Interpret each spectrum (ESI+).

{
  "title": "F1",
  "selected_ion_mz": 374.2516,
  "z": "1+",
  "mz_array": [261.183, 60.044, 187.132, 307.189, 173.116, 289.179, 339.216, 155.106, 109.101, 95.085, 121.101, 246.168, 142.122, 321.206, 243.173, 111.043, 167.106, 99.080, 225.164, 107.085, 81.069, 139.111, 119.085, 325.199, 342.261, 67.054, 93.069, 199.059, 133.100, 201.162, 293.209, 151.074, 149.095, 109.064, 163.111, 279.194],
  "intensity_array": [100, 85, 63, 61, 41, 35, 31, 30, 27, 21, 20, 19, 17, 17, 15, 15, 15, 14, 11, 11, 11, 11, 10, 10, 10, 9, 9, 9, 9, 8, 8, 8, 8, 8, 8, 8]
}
Composition C19H36NO6+; not identified further. Retention time: 8.3 min.
Peaks:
  325.199 C18H29O5+ (loss of CH7NO)
  307.189 C18H27O4+ (loss of CH9NO2)
  293.209 C18H29O3+ (loss of CH7NO3)
  289.179 C18H25O3+ (loss of CH11NO3)
  279.194 C17H27O3+ (loss of C2H9NO3)
  261.183 C17H25O2+
  246.168 C12H24NO4+
  243.173 C17H23O+
  201.162 C15H21+
  199.059 C9H11O5+
  187.132 C10H19O3+
  173.116 C9H17O3+
  167.106 C10H15O2+
  163.111 C11H15O+
  155.106 C9H15O2+
  151.074 C9H11O2+
  149.095 C10H13O+
  139.111 C9H15O+
  133.100 C10H13+
  119.085 C9H11+
  111.043 C6H7O2+
  109.101 C8H13+
  109.064 C7H9O+
  107.085 C8H11+
  99.080 C6H11O+
  95.085 C7H11+
  93.069 C7H9+
  81.069 C6H9+
  67.054 C5H7+

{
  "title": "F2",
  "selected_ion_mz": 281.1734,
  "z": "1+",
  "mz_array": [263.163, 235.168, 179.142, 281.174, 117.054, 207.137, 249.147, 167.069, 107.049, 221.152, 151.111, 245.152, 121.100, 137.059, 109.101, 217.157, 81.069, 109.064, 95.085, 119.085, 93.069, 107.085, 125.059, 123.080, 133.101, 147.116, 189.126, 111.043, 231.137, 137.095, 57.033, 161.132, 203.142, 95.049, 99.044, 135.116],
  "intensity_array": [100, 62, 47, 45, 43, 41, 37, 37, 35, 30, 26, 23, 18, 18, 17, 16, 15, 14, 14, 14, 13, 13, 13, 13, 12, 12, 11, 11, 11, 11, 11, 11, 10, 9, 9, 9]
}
Composition C16H25O4+; not identified further. Retention time: 8.3 min.
Peaks:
  281.174 precursor
  263.163 C16H23O3+ (loss of H2O)
  249.147 C15H21O3+ (loss of CH4O)
  245.152 C16H21O2+ (loss of 2 H2O)
  235.168 C15H23O2+ (loss of CH2O2)
  231.137 C15H19O2+ (loss of CH6O2)
  221.152 C14H21O2+ (loss of C2H4O2)
  217.157 C15H21O+ (loss of CH2O2 + H2O)
  207.137 C13H19O2+ (loss of C3H6O2)
  203.142 C14H19O+ (loss of C2H6O3)
  189.126 C13H17O+ (loss of C3H8O3)
  179.142 C12H19O+
  167.069 C9H11O3+
  161.132 C12H17+
  151.111 C10H15O+
  147.116 C11H15+
  137.095 C9H13O+
  137.059 C8H9O2+
  135.116 C10H15+
  133.101 C10H13+
  125.059 C7H9O2+
  123.080 C8H11O+
  119.085 C9H11+
  117.054 C5H9O3+
  111.043 C6H7O2+
  109.101 C8H13+
  109.064 C7H9O+
  107.085 C8H11+
  107.049 C7H7O+
  99.044 C5H7O2+
  95.085 C7H11+
  95.049 C6H7O+
  93.069 C7H9+
  81.069 C6H9+
  57.033 C3H5O+

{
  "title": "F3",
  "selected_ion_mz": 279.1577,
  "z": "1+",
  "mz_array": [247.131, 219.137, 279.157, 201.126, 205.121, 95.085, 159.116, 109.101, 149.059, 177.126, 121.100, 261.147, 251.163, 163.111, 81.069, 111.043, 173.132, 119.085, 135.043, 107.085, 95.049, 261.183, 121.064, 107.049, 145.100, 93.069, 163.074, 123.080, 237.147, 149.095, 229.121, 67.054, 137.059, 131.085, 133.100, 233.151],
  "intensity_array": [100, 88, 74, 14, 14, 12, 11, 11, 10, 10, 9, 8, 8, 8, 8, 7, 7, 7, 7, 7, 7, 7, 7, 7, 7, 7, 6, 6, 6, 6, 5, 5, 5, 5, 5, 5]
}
Composition C16H23O4+; not identified further. Retention time: 8.4 min.
Peaks:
  279.157 precursor
  261.147 C16H21O3+ (loss of H2O)
  251.163 C15H23O3+ (loss of CO)
  247.131 C15H19O3+ (loss of CH4O)
  237.147 C14H21O3+ (loss of C2H2O)
  233.151 C15H21O2+ (loss of CH2O2)
  229.121 C15H17O2+ (loss of CH6O2)
  219.137 C14H19O2+ (loss of C2H4O2)
  205.121 C13H17O2+ (loss of C3H6O2)
  201.126 C14H17O+ (loss of C2H6O3)
  177.126 C12H17O+
  173.132 C13H17+
  163.111 C11H15O+
  163.074 C10H11O2+
  159.116 C12H15+
  149.095 C10H13O+
  149.059 C9H9O2+
  145.100 C11H13+
  137.059 C8H9O2+
  135.043 C8H7O2+
  133.100 C10H13+
  131.085 C10H11+
  123.080 C8H11O+
  121.064 C8H9O+
  119.085 C9H11+
  111.043 C6H7O2+
  109.101 C8H13+
  107.085 C8H11+
  107.049 C7H7O+
  95.085 C7H11+
  95.049 C6H7O+
  93.069 C7H9+
  81.069 C6H9+
  67.054 C5H7+

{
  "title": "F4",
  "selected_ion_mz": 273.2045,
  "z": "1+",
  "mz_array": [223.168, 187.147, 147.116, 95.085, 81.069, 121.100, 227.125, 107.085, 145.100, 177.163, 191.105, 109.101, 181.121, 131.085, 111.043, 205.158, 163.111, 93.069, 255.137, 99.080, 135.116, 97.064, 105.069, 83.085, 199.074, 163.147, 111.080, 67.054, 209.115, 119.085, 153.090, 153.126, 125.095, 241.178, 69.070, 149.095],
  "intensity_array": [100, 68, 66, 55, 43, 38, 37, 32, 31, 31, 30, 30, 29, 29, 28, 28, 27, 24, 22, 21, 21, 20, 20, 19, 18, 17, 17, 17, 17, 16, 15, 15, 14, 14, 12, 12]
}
C15H29O4+; most likely C15H28O4 as [M+H]+. No structure assigned. Retention time: 8.4 min.
Peaks:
  241.178 C14H25O3+ (loss of CH4O)
  223.168 C14H23O2+ (loss of CH6O2)
  205.158 C14H21O+ (loss of CH8O3)
  187.147 C14H19+ (loss of CH10O4)
  177.163 C13H21+ (loss of C2H8O4)
  163.147 C12H19+
  153.126 C10H17O+
  149.095 C10H13O+
  147.116 C11H15+
  145.100 C11H13+
  135.116 C10H15+
  131.085 C10H11+
  125.095 C8H13O+
  119.085 C9H11+
  111.080 C7H11O+
  111.043 C6H7O2+
  109.101 C8H13+
  107.085 C8H11+
  105.069 C8H9+
  99.080 C6H11O+
  97.064 C6H9O+
  95.085 C7H11+
  93.069 C7H9+
  83.085 C6H11+
  81.069 C6H9+
  69.070 C5H9+
  67.054 C5H7+

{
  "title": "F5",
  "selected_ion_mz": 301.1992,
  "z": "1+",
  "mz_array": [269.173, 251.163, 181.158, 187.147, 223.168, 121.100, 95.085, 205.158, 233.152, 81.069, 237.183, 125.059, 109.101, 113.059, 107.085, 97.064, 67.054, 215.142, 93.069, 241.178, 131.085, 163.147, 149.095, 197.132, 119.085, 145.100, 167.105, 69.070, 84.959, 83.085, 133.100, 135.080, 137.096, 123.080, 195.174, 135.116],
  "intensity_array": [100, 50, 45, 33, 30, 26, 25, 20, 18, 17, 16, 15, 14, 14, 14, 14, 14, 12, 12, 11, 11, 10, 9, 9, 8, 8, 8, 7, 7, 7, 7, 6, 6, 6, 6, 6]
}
C16H29O5+; most likely C16H28O5 as [M+H]+. No structure assigned. Retention time: 8.4 min.
Peaks:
  269.173 C15H25O4+ (loss of CH4O)
  251.163 C15H23O3+ (loss of CH6O2)
  241.178 C14H25O3+ (loss of C2H4O2)
  237.183 C15H25O2+ (loss of CH2O2 + H2O)
  233.152 C15H21O2+ (loss of CH8O3)
  223.168 C14H23O2+ (loss of C2H6O3)
  215.142 C15H19O+ (loss of CH10O4)
  205.158 C14H21O+ (loss of C2H8O4)
  197.132 C15H17+
  195.174 C13H23O+
  187.147 C14H19+
  181.158 C12H21O+
  167.105 C10H15O2+
  163.147 C12H19+
  149.095 C10H13O+
  145.100 C11H13+
  137.096 C9H13O+
  135.116 C10H15+
  135.080 C9H11O+
  133.100 C10H13+
  131.085 C10H11+
  125.059 C7H9O2+
  123.080 C8H11O+
  119.085 C9H11+
  113.059 C6H9O2+
  109.101 C8H13+
  107.085 C8H11+
  97.064 C6H9O+
  95.085 C7H11+
  93.069 C7H9+
  83.085 C6H11+
  81.069 C6H9+
  69.070 C5H9+
  67.054 C5H7+

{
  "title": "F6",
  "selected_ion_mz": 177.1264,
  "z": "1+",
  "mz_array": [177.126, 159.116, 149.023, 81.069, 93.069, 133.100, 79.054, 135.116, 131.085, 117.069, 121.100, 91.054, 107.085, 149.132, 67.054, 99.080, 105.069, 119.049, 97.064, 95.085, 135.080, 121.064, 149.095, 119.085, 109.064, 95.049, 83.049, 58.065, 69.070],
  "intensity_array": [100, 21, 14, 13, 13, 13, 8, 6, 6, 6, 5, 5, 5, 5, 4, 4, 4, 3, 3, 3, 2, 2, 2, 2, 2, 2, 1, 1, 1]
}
Composition C12H17O+; not identified further. Retention time: 8.4 min.
Peaks:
  177.126 precursor
  159.116 C12H15+ (loss of H2O)
  149.132 C11H17+ (loss of CO)
  149.095 C10H13O+ (loss of C2H4)
  135.116 C10H15+ (loss of C2H2O)
  135.080 C9H11O+ (loss of C3H6)
  133.100 C10H13+ (loss of C2H4O)
  131.085 C10H11+ (loss of C2H6O)
  121.064 C8H9O+ (loss of C4H8)
  119.085 C9H11+ (loss of C3H6O)
  119.049 C8H7O+ (loss of C4H10)
  117.069 C9H9+ (loss of C3H8O)
  109.064 C7H9O+ (loss of C5H8)
  107.085 C8H11+ (loss of C4H6O)
  105.069 C8H9+ (loss of C4H8O)
  99.080 C6H11O+ (loss of C6H6)
  97.064 C6H9O+ (loss of C6H8)
  95.085 C7H11+ (loss of C5H6O)
  95.049 C6H7O+ (loss of C6H10)
  93.069 C7H9+ (loss of C5H8O)
  91.054 C7H7+ (loss of C5H10O)
  83.049 C5H7O+ (loss of C7H10)
  81.069 C6H9+ (loss of C6H8O)
  79.054 C6H7+ (loss of C6H10O)
  69.070 C5H9+
  67.054 C5H7+

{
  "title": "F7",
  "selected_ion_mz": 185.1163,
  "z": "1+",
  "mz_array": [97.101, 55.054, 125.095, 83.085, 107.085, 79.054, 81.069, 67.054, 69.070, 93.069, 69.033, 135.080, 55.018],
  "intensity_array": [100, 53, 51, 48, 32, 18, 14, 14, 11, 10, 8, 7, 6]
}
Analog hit: Azelaic acid | O=C(O)CCCCCCCC(=O)O | [M+H-H2O]+ | delta +14.0157 | +CH2. Ion formula C10H17O3+. Likely change: one more CH2 (methylated form or homolog). Treat the relationship as a lead only. Retention time: 8.4 min.
Peaks:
  135.080 C9H11O+ (loss of CH6O2)
  125.095 C8H13O+ (loss of C2H4O2)
  107.085 C8H11+ (loss of C2H6O3)
  97.101 C7H13+ (loss of C3H4O3)
  93.069 C7H9+ (loss of C3H8O3)
  83.085 C6H11+
  81.069 C6H9+
  79.054 C6H7+
  69.070 C5H9+
  69.033 C4H5O+
  67.054 C5H7+
  55.054 C4H7+
  55.018 C3H3O+

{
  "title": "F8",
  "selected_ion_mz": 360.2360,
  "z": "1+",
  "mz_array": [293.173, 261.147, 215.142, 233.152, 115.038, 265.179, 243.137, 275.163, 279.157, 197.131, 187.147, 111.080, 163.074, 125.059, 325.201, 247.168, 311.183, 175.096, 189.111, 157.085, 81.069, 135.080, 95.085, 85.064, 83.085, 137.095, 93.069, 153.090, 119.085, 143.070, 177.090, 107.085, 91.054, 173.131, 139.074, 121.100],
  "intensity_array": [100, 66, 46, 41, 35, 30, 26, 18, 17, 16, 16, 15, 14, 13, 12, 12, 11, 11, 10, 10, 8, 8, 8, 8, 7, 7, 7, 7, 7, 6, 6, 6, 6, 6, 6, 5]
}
C18H34NO6+; most likely C18H30O6 as [M+NH4]+. No structure assigned. Retention time: 8.4 min.
Peaks:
  311.183 C17H27O5+ (loss of CH7NO)
  293.173 C17H25O4+ (loss of CH9NO2)
  279.157 C16H23O4+ (loss of C2H11NO2)
  275.163 C17H23O3+ (loss of CH11NO3)
  265.179 C16H25O3+ (loss of C2H9NO3)
  261.147 C16H21O3+ (loss of C2H13NO3)
  247.168 C16H23O2+
  243.137 C16H19O2+
  233.152 C15H21O2+
  215.142 C15H19O+
  197.131 C15H17+
  189.111 C9H17O4+
  187.147 C14H19+
  177.090 C11H13O2+
  175.096 C8H15O4+
  173.131 C13H17+
  163.074 C10H11O2+
  157.085 C8H13O3+
  153.090 C9H13O2+
  143.070 C7H11O3+
  139.074 C8H11O2+
  137.095 C9H13O+
  135.080 C9H11O+
  125.059 C7H9O2+
  119.085 C9H11+
  115.038 C5H7O3+
  111.080 C7H11O+
  107.085 C8H11+
  95.085 C7H11+
  93.069 C7H9+
  91.054 C7H7+
  85.064 C5H9O+
  83.085 C6H11+
  81.069 C6H9+

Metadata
Source given for the study: environmental samples
Preparation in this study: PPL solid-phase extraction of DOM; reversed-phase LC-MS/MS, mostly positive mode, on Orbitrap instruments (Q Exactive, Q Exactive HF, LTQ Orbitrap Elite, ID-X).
Material: algae extract 45% in marine DOM
Extract: PPL solid-phase extraction
Method: laboratory 30
Study: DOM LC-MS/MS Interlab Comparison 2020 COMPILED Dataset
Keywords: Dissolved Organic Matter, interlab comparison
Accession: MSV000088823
